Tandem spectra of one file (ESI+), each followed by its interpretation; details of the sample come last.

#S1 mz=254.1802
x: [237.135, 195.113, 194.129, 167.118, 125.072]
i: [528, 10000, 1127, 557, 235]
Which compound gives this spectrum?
Not annotated. RT = 1.8 min

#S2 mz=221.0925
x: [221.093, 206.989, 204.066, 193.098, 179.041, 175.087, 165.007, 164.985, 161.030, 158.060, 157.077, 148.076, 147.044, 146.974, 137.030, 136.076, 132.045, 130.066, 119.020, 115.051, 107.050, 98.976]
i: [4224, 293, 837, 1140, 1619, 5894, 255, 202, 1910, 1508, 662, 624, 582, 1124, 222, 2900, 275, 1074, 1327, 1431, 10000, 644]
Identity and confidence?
Likely formula C11H12N2O3 ([M+H]+, ion C11H13N2O3+). (p = 0.86). RT = 2.9 min.
Fragment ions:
- 107.050: C7H7O+
- 115.051: C4H7N2O2+
- 130.066: C9H8N+
- 136.076: C8H10NO+
- 147.044: C9H7O2+
- 148.076: C9H10NO+
- 157.077: C10H9N2+
- 158.060: C10H8NO+
- 175.087: C10H11N2O+
- 193.098: C10H13N2O2+
- 204.066: C11H10NO3+
- 221.093: C11H13N2O3+ precursor

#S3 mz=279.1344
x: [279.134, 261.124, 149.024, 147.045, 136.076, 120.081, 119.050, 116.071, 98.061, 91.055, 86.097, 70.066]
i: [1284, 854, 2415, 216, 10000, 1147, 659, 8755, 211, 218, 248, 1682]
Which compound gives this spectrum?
Putatively tyrosyl-proline (C14H18N2O4, [M+H]+): NC(Cc1ccc(O)cc1)C(=O)N1CCCC1C(=O)O. Class: Organic acids and derivatives / Carboxylic acids and derivatives. RT = 3.0 min.
Fragment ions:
- 70.066: C4H8N+ pyrrolinium (proline/pyrrolidine immonium)
- 86.097: C5H12N+
- 91.055: C7H7+ benzyl/tropylium
- 116.071: C5H10NO2+ from *N1CCCC1C(=O)O
- 119.050: C8H7O+
- 136.076: C8H10NO+ tyrosine immonium
- 147.045: C9H7O2+
- 149.024: C8H5O3+
- 279.134: C14H19N2O4+ precursor

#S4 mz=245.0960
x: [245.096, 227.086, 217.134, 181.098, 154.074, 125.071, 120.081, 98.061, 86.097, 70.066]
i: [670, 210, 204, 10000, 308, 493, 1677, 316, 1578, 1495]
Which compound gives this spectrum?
Likely formula C10H16N2O3S ([M+H]+, ion C10H17N2O3S+). Likely class: Carboxylic acids and derivatives. (p = 0.95). RT = 2.7 min.
Fragment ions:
- 70.066: C4H8N+
- 86.097: C5H12N+
- 120.081: C8H10N+
- 125.071: C6H9N2O+
- 181.098: C9H13N2O2+
- 245.096: C10H17N2O3S+ precursor
Ranked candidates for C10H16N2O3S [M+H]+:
- Cyclo(L-Pro-OMet), C[S+]([O-])CCC1NC(=O)C2CCCN2C1=O, p=34%
- other, p=66%

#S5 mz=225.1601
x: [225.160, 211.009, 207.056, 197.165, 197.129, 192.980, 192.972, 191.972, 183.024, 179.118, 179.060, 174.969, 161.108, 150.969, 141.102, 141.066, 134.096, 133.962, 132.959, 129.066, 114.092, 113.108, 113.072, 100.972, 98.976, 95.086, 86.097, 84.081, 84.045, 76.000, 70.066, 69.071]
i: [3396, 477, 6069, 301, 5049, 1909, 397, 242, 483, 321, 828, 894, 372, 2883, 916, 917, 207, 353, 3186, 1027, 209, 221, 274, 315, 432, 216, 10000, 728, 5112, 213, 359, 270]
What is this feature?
Ion formula C12H21N2O2+; adduct and structure open. (p = 0.96). RT = 3.0 min.
Fragment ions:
- 84.045: C4H6NO+
- 84.081: C5H10N+
- 86.097: C5H12N+
- 129.066: C5H9N2O2+
- 141.066: C6H9N2O2+
- 141.102: C7H13N2O+
- 197.129: C10H17N2O2+
- 225.160: C12H21N2O2+ precursor

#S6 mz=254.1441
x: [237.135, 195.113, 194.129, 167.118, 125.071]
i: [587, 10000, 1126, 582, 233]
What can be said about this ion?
Unknown. RT = 1.8 min

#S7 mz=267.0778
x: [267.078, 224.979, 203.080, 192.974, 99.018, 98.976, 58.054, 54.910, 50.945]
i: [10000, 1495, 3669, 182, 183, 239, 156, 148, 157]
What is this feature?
Likely formula C10H16N2O3S ([M+Na]+, ion C10H16N2NaO3S+). Likely class: Carboxylic acids and derivatives. Another ion of the same compound would help confirm this. (p = 0.93). RT = 2.9 min.
Fragment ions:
- 203.080: C9H12N2NaO2+
- 267.078: C10H16N2NaO3S+ precursor

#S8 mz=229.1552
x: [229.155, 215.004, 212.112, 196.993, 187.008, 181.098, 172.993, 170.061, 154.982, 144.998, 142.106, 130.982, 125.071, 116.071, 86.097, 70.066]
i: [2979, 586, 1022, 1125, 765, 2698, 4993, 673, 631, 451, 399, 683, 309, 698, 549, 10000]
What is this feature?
Likely formula C11H20N2O3 ([M+H]+, ion C11H21N2O3+). Likely class: Carboxylic acids and derivatives. (p = 0.93). RT = 2.3 min.
Fragment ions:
- 70.066: C4H8N+
- 86.097: C5H12N+
- 116.071: C5H10NO2+
- 181.098: C9H13N2O2+
- 229.155: C11H21N2O3+ precursor

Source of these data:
Source: Bacillus amyloliquefaciens
Instrument: Q Exactive
Preparation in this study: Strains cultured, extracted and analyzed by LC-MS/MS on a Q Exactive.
Run details: strain: GZYCT-4
Project: Tiny Earth JGI strains Batch 1
